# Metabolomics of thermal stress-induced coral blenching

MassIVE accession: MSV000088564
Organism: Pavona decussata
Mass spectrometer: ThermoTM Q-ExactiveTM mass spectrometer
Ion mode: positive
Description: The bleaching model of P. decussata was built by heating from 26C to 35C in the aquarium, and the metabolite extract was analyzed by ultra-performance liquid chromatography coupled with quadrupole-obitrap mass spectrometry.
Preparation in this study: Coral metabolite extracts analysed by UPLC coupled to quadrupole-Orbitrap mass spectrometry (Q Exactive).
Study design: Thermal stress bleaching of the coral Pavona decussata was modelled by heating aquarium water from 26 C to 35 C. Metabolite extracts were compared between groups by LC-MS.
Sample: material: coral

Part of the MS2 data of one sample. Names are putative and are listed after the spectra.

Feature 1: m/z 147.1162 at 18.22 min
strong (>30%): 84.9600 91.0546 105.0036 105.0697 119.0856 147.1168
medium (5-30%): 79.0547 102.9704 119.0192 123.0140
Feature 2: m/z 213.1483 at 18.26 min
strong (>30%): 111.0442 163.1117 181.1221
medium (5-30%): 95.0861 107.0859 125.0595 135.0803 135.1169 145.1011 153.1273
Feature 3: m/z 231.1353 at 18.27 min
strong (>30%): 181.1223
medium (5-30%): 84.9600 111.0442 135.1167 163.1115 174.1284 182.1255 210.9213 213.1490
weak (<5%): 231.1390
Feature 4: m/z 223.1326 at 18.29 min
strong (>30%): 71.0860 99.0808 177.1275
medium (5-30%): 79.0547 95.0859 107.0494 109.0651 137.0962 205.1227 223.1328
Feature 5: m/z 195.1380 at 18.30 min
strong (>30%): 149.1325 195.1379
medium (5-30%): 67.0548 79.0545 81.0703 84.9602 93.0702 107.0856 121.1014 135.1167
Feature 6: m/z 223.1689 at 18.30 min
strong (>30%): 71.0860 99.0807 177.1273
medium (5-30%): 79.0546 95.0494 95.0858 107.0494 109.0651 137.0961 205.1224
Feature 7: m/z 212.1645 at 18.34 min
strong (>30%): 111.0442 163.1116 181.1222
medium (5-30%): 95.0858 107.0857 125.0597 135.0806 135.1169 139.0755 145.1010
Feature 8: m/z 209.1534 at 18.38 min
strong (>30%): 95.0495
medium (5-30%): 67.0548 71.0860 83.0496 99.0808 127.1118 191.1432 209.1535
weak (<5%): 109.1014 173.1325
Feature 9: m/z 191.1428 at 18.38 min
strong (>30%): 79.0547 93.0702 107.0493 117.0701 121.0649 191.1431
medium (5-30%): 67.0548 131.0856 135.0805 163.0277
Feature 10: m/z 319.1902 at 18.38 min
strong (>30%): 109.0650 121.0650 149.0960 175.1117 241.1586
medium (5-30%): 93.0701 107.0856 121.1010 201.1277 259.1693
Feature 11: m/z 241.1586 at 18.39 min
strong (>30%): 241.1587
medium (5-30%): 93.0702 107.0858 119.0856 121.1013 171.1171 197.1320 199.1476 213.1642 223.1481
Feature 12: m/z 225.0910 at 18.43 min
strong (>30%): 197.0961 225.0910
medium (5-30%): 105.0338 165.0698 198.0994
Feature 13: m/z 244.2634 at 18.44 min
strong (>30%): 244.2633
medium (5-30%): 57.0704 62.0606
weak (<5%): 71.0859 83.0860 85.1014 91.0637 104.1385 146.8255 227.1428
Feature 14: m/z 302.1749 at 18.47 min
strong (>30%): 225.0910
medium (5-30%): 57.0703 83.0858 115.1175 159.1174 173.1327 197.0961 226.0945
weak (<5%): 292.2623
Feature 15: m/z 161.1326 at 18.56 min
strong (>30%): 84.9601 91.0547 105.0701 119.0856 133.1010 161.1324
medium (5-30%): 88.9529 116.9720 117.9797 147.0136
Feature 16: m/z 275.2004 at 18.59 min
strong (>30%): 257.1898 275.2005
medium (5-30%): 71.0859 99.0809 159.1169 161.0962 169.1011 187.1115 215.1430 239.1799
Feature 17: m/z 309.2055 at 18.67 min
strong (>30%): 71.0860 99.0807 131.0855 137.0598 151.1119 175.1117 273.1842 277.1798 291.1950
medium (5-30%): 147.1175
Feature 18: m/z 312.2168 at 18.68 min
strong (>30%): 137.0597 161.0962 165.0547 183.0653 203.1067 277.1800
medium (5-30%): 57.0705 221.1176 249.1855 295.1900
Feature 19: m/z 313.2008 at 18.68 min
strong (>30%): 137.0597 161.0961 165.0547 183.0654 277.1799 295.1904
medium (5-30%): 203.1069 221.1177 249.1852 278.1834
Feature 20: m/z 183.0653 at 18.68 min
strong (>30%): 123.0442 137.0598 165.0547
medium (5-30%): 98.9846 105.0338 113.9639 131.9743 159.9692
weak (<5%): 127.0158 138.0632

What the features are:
1 (147.1162): Composition C11H15+; not identified further. Possibly formed in the source.
2 (213.1483): Fragments: 181.1221 C11H17O2+, 111.0442 C6H7O2+. Composition C12H21O3+; not identified further. (p = 1.00)
3 (231.1353): Composition C13H20NaO2+; not identified further. This ion alone may not settle the call. (p = 0.97)
4 (223.1326): Composition C13H19O3+; not identified further. (p = 0.99)
5 (195.1380): Composition C12H19O2+; not identified further. (p = 1.00)
6 (223.1689): Composition C14H23O2+; not identified further. (p = 0.97)
7 (212.1645): Ion formula probably C12H22NO2+.
8 (209.1534): Composition C13H21O2+; not identified further.
9 (191.1428): Assigned ions: 121.0649 C8H9O+, 117.0701 C9H9+, 107.0493 C7H7O+, 93.0702 C7H9+. Composition C13H19O+; not identified further. (p = 1.00)
10 (319.1902): Composition C19H27O4+; not identified further. (p = 1.00)
11 (241.1586): Main product ions: 223.1481 C17H19+, 213.1642 C16H21+, 171.1171 C13H15+, 121.1013 C9H13+, 119.0856 C9H11+, 107.0858 C8H11+. Composition C17H21O+; not identified further. (p = 1.00)
12 (225.0910): Composition C15H13O2+; not identified further. (p = 1.00)
13 (244.2634): C15H34NO+; most likely C15H33NO as [M+H]+. No structure assigned.
Possible structures for C15H33NO [M+H]+ (probability): 2-(tridecan-2-ylamino)ethanol, CCCCCCCCCCCC(C)NCCO (0.15); something else (0.85)
14 (302.1749): Fragments: 225.0910 C15H13O2+, 197.0961 C14H13O+, 159.1174 C12H15+, 57.0703 C4H9+. Composition C18H24NO3+; not identified further. (p = 0.99)
15 (161.1326): Composition C12H17+; not identified further. (p = 0.99)
16 (275.2004): Composition C18H27O2+; not identified further. (p = 1.00)
17 (309.2055): Composition C18H29O4+; not identified further.
18 (312.2168): C17H30NO4+; most likely C17H26O4 as [M+NH4]+. No structure assigned.
19 (313.2008): C17H29O5+; most likely C17H28O5 as [M+H]+. No structure assigned. (p = 0.94)
20 (183.0653): Composition C9H11O4+; not identified further.
